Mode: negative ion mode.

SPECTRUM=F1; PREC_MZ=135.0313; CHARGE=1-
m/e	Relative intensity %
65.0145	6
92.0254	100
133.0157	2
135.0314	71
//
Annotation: Fragments: 92.0254 C4H2N3-, 65.0145 C3HN2-. Ion formula C5H3N4O-; adduct and structure open. Class: Imidazopyrimidines. Estimated probability 1.00. Observed at 0.7 min. Energy setting: 40.

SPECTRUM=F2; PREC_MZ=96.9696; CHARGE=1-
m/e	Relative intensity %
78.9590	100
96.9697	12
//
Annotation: Ion formula H2O4P-; adduct and structure open. May be an in-source fragment. Estimated probability 0.97. Observed at 0.7 min. Energy setting: 40.

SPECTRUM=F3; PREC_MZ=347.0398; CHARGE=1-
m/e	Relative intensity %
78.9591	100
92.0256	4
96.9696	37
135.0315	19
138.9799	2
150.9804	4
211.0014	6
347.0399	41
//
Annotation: Peaks explained: 211.0014 C5H8O7P-, 150.9804 C3H4O5P-, 135.0315 C5H3N4O-, 96.9696 H2O4P-, 92.0256 C4H2N3-, 78.9591 O3P-. Putatively Inosine-5'-monophosphate (C10H13N4O8P, [M-H]-): O=c1[nH]cnc2c1ncn2C1OC(COP(=O)(O)O)C(O)C1O. Class: Nucleosides, nucleotides, and analogues / Purine nucleotides. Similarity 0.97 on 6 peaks. Observed at 0.9 min. Energy setting: 40.

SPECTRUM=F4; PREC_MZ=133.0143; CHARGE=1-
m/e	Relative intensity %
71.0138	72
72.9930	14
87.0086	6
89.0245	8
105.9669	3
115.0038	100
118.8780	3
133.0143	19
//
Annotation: Losses: H2O (water) to 115.0038, C2H4O2 (acetic acid) to 72.9930. Level 2: Malic acid | C4H6O5 | [M-H]- | OC(=O)CC(O)C(=O)O. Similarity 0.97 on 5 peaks. Observed at 0.7 min. Energy setting: 40.

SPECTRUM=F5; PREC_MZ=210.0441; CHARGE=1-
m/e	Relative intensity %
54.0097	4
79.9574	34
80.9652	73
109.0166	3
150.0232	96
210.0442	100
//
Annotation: Main product ions: 150.0232 C4H8NO3S-, 80.9652 HO3S-. Ion formula C6H12NO5S-; adduct and structure open. Class: Carboxylic acids and derivatives. Estimated probability 1.00. Observed at 1.0 min. Energy setting: 40.

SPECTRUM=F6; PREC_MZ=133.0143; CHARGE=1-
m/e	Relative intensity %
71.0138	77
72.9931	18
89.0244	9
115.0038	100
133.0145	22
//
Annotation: Assigned ions: 115.0038 C4H3O4-, 89.0244 C3H5O3-, 72.9931 C2HO3-, 71.0138 C3H3O2-. Ion formula C4H5O5-; adduct and structure open. Class: Hydroxy acids and derivatives. Estimated probability 1.00. Observed at 0.6 min. Energy setting: 40.

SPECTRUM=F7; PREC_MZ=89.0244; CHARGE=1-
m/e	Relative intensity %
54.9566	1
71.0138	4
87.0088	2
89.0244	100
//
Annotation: Ion C3H5O3-, likely [M-H]- of C3H6O3; structure open. Estimated probability 0.98. Observed at 0.8 min. Energy setting: 40.
Ranked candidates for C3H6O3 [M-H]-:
  Dihydroxyacetone, O=C(CO)CO, p=34%
  1,1-dihydroxypropan-2-one, CC(=O)C(O)O, p=9%
  Lactic acid, CC(O)C(=O)O, p=9%
  Methoxyacetic acid, COCC(=O)O, p=4%
  none of these, p=44%

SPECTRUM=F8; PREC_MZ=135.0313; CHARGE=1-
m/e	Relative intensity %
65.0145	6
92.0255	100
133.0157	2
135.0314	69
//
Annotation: Fragment formulas: 92.0255 C4H2N3-, 65.0145 C3HN2-. Ion formula C5H3N4O-; adduct and structure open. Class: Imidazopyrimidines. Estimated probability 1.00. Observed at 0.9 min. Energy setting: 40.

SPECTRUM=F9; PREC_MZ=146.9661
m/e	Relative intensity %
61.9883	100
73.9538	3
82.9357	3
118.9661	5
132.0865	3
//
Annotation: No confident match or formula. Observed at 0.4 min. Energy setting: 40.

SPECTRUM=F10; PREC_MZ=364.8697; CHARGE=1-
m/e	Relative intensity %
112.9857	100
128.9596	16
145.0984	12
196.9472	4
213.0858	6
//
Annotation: Not annotated. Observed at 0.8 min. Energy setting: 40.

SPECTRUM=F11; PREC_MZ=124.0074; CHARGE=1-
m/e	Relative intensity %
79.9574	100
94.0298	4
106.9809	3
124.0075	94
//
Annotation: Taurine, NCCS(=O)(=O)O; C2H7NO3S, [M-H]-. No standard was run. Estimated probability 0.95. Observed at 0.9 min. Energy setting: 40.
Ranked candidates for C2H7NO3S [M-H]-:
  Taurine, NCCS(=O)(=O)O, p=95%
  none of these, p=5%

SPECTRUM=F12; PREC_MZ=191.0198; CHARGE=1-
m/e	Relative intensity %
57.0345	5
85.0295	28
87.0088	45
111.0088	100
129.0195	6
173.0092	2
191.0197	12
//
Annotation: Assigned ions: 111.0088 C5H3O3-, 87.0088 C3H3O3-, 85.0295 C4H5O2-. Putatively Citric acid (C6H8O7, [M-H]-): O=C(O)CC(O)(CC(=O)O)C(=O)O. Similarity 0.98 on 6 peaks. Observed at 0.6 min. Energy setting: 40.

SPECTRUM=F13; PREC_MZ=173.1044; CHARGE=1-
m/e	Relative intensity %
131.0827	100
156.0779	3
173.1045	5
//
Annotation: Arginine, NC(N)=NCCCC(N)C(=O)O; C6H14N4O2, [M-H]-. No standard was run. Class: Carboxylic acids and derivatives. Estimated probability 0.92. Observed at 0.9 min. Energy setting: 40.
Ranked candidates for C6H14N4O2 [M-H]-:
  Arginine, NC(N)=NCCCC(N)C(=O)O, p=92%
  none of these, p=8%

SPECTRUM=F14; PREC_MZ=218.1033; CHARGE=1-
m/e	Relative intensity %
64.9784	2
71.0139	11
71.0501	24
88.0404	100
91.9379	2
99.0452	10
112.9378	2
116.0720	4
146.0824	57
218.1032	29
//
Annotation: Main product ions: 146.0824 C6H12NO3-, 88.0404 C3H6NO2-, 71.0501 C4H7O-, 71.0139 C3H3O2-. [M-H]-, C9H17NO5, CC(C)(CO)C(O)C(=O)NCCC(=O)O, pantothenic acid [level 2]. (Organic oxygen compounds / Organooxygen compounds). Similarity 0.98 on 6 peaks. Observed at 0.9 min. Energy setting: 40.

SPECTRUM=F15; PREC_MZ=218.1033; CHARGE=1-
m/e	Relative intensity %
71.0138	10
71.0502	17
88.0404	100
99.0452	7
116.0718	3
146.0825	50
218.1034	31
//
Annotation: Fragments: 146.0825 C6H12NO3-, 88.0404 C3H6NO2-, 71.0502 C4H7O-. Neutral formula C9H17NO5 ([M-H]-); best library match pantothenic acid, SMILES CC(C)(CO)C(O)C(=O)NCCC(=O)O. Belongs to Organic oxygen compounds > Organooxygen compounds. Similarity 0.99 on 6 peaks. Observed at 1.0 min. Energy setting: 40.

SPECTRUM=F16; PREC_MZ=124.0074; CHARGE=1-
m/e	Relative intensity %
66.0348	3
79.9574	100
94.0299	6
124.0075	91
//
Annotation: Taurine, NCCS(=O)(=O)O; C2H7NO3S, [M-H]-. No standard was run. Estimated probability 0.95. Observed at 0.9 min. Energy setting: 40.
Ranked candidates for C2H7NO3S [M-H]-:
  Taurine, NCCS(=O)(=O)O, p=95%
  none of these, p=5%

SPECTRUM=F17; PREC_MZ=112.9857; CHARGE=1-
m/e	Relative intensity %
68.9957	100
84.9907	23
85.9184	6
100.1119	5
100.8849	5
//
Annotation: Fragments: 84.9907 CF3O-, 68.9957 CF3-. Ion C2F3O2-, likely [M-H]- of C2HF3O2; structure open. Estimated probability 0.98. Observed at 0.7 min. Energy setting: 40.
Ranked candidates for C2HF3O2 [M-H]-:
  Trifluoroacetic acid, O=C(O)C(F)(F)F, p=41%
  2,2-difluoro-2-hydroxyacetyl fluoride, O=C(F)C(O)(F)F, p=24%
  none of these, p=35%

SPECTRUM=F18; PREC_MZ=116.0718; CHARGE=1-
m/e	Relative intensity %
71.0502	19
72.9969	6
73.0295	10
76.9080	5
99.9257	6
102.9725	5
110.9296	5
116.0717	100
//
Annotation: Peaks explained: 73.0295 C3H5O2-, 71.0502 C4H7O-. Ion formula C5H10NO2-; adduct and structure open. Estimated probability 0.96. Observed at 1.0 min. Energy setting: 40.

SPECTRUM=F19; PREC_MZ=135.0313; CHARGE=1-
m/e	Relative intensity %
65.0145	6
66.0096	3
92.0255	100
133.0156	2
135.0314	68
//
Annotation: Peaks explained: 92.0255 C4H2N3-, 65.0145 C3HN2-. Ion formula C5H3N4O-; adduct and structure open. Class: Imidazopyrimidines. Estimated probability 1.00. Observed at 0.8 min. Energy setting: 40.

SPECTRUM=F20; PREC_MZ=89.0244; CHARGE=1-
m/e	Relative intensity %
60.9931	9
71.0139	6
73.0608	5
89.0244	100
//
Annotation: Assigned ions: 71.0139 C3H3O2-, 60.9931 CHO3-. Ion C3H5O3-, likely [M-H]- of C3H6O3; structure open. Estimated probability 0.92. Observed at 0.2 min. Energy setting: 40.
Ranked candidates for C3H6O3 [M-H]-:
  Dihydroxyacetone, O=C(CO)CO, p=30%
  3-methyloxirane-2,2-diol, CC1OC1(O)O, p=17%
  Lactic acid, CC(O)C(=O)O, p=10%
  none of these, p=43%

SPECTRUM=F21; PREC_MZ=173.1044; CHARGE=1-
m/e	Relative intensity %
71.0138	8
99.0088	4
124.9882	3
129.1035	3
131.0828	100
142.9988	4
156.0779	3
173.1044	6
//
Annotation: Fragment formulas: 131.0828 C5H11N2O2-, 71.0138 C3H3O2-. Ion C6H13N4O2-, likely [M-H]- of C6H14N4O2; structure open. Class: Carboxylic acids and derivatives. Estimated probability 1.00. Observed at 1.0 min. Energy setting: 40.
Ranked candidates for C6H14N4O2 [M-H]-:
  Arginine, NC(N)=NCCCC(N)C(=O)O, p=46%
  2-amino-4-[carbamimidoyl(methyl)amino]butanoic acid, CN(CCC(N)C(=O)O)C(=N)N, p=5%
  none of these, p=49%

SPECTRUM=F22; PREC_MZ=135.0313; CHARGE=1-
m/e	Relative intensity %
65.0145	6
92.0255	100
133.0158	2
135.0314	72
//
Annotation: Fragments: 92.0255 C4H2N3-, 65.0145 C3HN2-. Ion formula C5H3N4O-; adduct and structure open. Class: Imidazopyrimidines. Estimated probability 1.00. Observed at 0.8 min. Energy setting: 40.

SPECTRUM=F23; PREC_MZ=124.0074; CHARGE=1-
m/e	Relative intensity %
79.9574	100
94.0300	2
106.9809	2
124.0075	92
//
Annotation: Taurine, NCCS(=O)(=O)O; C2H7NO3S, [M-H]-. No standard was run. Class: Organic sulfonic acids and derivatives. Estimated probability 0.97. Observed at 0.8 min. Energy setting: 40.
Ranked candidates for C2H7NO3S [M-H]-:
  Taurine, NCCS(=O)(=O)O, p=97%
  none of these, p=3%

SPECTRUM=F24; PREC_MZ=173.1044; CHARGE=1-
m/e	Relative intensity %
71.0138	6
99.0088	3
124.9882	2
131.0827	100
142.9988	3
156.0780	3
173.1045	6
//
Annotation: Peaks explained: 131.0827 C5H11N2O2-, 71.0138 C3H3O2-. Ion C6H13N4O2-, likely [M-H]- of C6H14N4O2; structure open. Class: Carboxylic acids and derivatives. Estimated probability 1.00. Observed at 0.9 min. Energy setting: 40.
Ranked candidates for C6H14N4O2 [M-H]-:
  Arginine, NC(N)=NCCCC(N)C(=O)O, p=46%
  2-amino-4-[carbamimidoyl(methyl)amino]butanoic acid, CN(CCC(N)C(=O)O)C(=N)N, p=5%
  none of these, p=49%

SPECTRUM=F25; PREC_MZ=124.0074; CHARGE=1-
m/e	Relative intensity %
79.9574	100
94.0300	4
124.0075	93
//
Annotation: Taurine, NCCS(=O)(=O)O; C2H7NO3S, [M-H]-. No standard was run. Estimated probability 0.97. Observed at 1.0 min. Energy setting: 40.
Ranked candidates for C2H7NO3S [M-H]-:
  Taurine, NCCS(=O)(=O)O, p=97%
  none of these, p=3%

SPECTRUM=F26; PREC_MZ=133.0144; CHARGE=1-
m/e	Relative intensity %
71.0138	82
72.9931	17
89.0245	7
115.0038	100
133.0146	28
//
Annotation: Main product ions: 115.0038 C4H3O4-, 72.9931 C2HO3-, 71.0138 C3H3O2-. Ion formula C4H5O5-; adduct and structure open. Class: Hydroxy acids and derivatives. Estimated probability 1.00. Observed at 1.0 min. Energy setting: 40.

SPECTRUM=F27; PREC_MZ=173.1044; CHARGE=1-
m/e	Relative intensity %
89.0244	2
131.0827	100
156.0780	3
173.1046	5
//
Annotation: Arginine, NC(N)=NCCCC(N)C(=O)O; C6H14N4O2, [M-H]-. No standard was run. Estimated probability 0.92. Observed at 0.8 min. Energy setting: 40.
Ranked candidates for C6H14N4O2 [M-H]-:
  Arginine, NC(N)=NCCCC(N)C(=O)O, p=92%
  none of these, p=8%

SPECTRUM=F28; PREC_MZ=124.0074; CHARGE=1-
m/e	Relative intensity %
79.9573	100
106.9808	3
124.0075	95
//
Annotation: Taurine, NCCS(=O)(=O)O; C2H7NO3S, [M-H]-. No standard was run. Class: Organic sulfonic acids and derivatives. Estimated probability 0.97. Observed at 0.7 min. Energy setting: 40.
Ranked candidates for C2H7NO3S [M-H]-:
  Taurine, NCCS(=O)(=O)O, p=97%
  none of these, p=3%

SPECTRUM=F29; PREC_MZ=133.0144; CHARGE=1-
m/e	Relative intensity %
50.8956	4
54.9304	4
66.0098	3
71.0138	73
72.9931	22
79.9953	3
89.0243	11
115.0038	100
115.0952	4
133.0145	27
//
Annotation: Fragment formulas: 115.0038 C4H3O4-, 89.0243 C3H5O3-, 72.9931 C2HO3-, 71.0138 C3H3O2-. Ion formula C4H5O5-; adduct and structure open. Class: Hydroxy acids and derivatives. Estimated probability 1.00. Observed at 1.0 min. Energy setting: 40.

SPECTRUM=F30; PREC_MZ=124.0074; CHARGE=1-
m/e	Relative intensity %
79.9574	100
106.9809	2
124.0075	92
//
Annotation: Taurine, NCCS(=O)(=O)O; C2H7NO3S, [M-H]-. No standard was run. Class: Organic sulfonic acids and derivatives. Estimated probability 0.97. Observed at 0.7 min. Energy setting: 40.
Ranked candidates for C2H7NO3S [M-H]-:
  Taurine, NCCS(=O)(=O)O, p=97%
  none of these, p=3%

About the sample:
Species: Mus musculus
Acquired on: Thermo Q Exactive HF hybrid Orbitrap
Time: 2 days
Method: negative mode, BEH C18
Treatment: cold exposure 4 C
Material: brown adipose tissue
Genotype: wild type
Project: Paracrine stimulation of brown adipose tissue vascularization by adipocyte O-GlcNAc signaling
